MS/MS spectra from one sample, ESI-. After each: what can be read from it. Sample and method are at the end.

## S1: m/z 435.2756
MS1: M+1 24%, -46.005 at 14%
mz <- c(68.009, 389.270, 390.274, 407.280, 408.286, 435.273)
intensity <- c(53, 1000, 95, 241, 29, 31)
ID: Composition C25H39O6-; not identified further. Class: Steroids and steroid derivatives. Elutes at 12.5 min. Collision energy 30.
Assigned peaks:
  m/z 389.270 C24H37O4- loss of CH2O2
  m/z 407.280 C24H39O5- loss of CO
  m/z 435.273 precursor

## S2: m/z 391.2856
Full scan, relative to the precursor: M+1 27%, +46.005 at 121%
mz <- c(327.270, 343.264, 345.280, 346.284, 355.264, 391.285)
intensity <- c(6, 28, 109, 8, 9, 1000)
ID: Composition C24H39O4-; not identified further. Class: Steroids and steroid derivatives. Elutes at 12.6 min. Collision energy 30.
Assigned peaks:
  m/z 327.270 C23H35O- loss of CH2O2 + H2O
  m/z 343.264 C23H35O2- loss of CH4O2
  m/z 345.280 C23H37O2- loss of CH2O2
  m/z 355.264 C24H35O2- loss of 2 H2O
  m/z 391.285 precursor

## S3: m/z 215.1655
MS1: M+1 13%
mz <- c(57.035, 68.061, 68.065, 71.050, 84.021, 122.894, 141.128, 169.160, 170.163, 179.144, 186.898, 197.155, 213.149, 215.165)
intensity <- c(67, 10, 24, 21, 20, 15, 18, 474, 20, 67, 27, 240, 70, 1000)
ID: Composition C12H23O3-; not identified further. Elutes at 12.5 min. Collision energy 30.
Assigned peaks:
  m/z 57.035 C3H5O- loss of C9H18O2
  m/z 71.050 C4H7O- loss of C8H16O2
  m/z 169.160 C11H21O- loss of CH2O2
  m/z 179.144 C12H19O- loss of 2 H2O
  m/z 197.155 C12H21O2- loss of H2O
  m/z 215.165 precursor

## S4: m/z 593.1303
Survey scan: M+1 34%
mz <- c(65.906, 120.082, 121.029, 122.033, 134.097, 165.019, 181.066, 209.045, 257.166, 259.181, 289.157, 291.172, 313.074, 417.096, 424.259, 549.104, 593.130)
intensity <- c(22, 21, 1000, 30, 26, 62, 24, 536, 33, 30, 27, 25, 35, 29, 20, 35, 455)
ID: Ion C30H25O13-, likely [M-H]- of C30H26O13; structure open. Elutes at 12.5 min. Collision energy 30.
Assigned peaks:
  m/z 121.029 C7H5O2-
  m/z 165.019 C8H5O4-
  m/z 209.045 C10H9O5-
  m/z 593.130 precursor
Chance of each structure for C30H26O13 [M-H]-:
  O=C(O)c1ccc(C(=O)OCCOC(=O)c2ccc(C(=O)OCCOC(=O)c3ccc(C(=O)OCCO)cc3)cc2)cc1 29%
  none of these 71%

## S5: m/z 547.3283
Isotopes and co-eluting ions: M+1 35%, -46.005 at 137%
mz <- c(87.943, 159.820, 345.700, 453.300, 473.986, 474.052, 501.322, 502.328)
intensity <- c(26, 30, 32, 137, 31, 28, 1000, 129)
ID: Composition C31H47O8-; not identified further. Elutes at 12.5 min. Collision energy 30.
Assigned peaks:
  m/z 453.300 C29H41O4- loss of C2H6O4
  m/z 501.322 C30H45O6- loss of CH2O2

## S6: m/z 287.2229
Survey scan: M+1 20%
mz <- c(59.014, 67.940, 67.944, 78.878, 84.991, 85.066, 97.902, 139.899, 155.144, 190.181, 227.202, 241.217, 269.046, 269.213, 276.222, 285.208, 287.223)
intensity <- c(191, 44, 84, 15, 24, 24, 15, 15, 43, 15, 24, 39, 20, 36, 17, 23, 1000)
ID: Composition C16H31O4-; not identified further. Elutes at 12.6 min. Collision energy 30.
Assigned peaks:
  m/z 59.014 C2H3O2-
  m/z 85.066 C5H9O-
  m/z 155.144 C10H19O- loss of C6H12O3
  m/z 227.202 C14H27O2- loss of C2H4O2
  m/z 241.217 C15H29O2- loss of CH2O2
  m/z 287.223 precursor

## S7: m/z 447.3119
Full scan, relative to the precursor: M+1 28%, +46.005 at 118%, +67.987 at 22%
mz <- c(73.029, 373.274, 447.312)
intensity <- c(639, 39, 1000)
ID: Ion C27H43O5-, likely [M-H]- of C27H44O5; structure open. Class: Steroids and steroid derivatives. Elutes at 12.5 min. Collision energy 30.
Assigned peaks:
  m/z 73.029 C3H5O2-
  m/z 373.274 C24H37O3- loss of C3H6O2
  m/z 447.312 precursor
Chance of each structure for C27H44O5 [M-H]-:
  CC(CCC(O)C(C)C(=O)O)C1CCC2C3C(O)C=C4CC(O)CCC4(C)C3CCC12C 13%
  CCC(=O)OC1CCC2(C)C(C1)CC(O)C1C2CCC2(C)C(C(C)CCC(=O)O)CCC12 (in silico) 6%
  none of these 81%

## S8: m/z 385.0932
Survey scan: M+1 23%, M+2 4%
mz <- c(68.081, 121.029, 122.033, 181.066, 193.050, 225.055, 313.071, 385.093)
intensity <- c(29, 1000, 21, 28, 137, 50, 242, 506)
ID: Ion C20H17O8-, likely [M-H]- of C20H18O8; structure open. Elutes at 12.6 min. Collision energy 30.
Assigned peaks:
  m/z 121.029 C7H5O2-
  m/z 193.050 C10H9O4- loss of C10H8O4
  m/z 225.055 C14H9O3- loss of C6H8O5
  m/z 313.071 C17H13O6- loss of C3H4O2
  m/z 385.093 precursor

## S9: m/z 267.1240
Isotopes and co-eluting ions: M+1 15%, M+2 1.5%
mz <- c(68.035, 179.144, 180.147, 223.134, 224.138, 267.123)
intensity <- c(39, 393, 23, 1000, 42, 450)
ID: Ion C14H19O5-, likely [M-H]- of C14H20O5; structure open. Elutes at 12.4 min. Collision energy 30.
Assigned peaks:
  m/z 179.144 C12H19O- loss of C2O4
  m/z 223.134 C13H19O3- loss of CO2
  m/z 267.123 precursor
Chance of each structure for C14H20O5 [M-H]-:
  CCCCCc1oc(CCC(=O)O)c(C(=O)O)c1C 45%
  2-(2-carboxyethyl)-4,5-dipropylfuran-3-carboxylic acid, CCCc1oc(CCC(=O)O)c(C(=O)O)c1CCC 4%
  none of these 51%

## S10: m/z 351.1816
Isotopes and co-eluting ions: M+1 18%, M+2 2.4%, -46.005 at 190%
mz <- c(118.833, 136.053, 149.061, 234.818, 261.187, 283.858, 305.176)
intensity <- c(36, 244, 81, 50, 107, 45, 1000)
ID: Composition C19H27O6-; not identified further. Elutes at 12.5 min. Collision energy 30.
Assigned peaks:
  m/z 136.053 C8H8O2-•
  m/z 149.061 C9H9O2-
  m/z 305.176 C18H25O4- loss of CH2O2

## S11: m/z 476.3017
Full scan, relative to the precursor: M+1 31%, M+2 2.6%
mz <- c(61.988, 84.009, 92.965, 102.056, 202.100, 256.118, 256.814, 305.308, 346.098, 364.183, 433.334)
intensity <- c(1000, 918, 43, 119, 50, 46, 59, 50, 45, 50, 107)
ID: Ion formula probably C27H42NO6-. This ion alone may not settle the call. Elutes at 12.6 min. Collision energy 30.
Assigned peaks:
  m/z 84.009 C3H2NO2-
  m/z 102.056 C4H8NO2-
  m/z 256.118 C12H18NO5-

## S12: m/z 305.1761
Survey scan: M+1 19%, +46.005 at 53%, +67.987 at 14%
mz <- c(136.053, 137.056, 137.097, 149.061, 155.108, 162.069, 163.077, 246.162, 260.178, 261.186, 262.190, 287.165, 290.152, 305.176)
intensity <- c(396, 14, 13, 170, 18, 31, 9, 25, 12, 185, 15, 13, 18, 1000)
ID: Composition C18H25O4-; not identified further. Elutes at 12.5 min. Collision energy 30.
Assigned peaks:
  m/z 136.053 C8H8O2-•
  m/z 149.061 C9H9O2- loss of C9H16O2
  m/z 155.108 C9H15O2- loss of C9H10O2
  m/z 261.186 C17H25O2- loss of CO2
  m/z 305.176 precursor

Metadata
MS platform: Thermo Scientific Q Exactive Plus
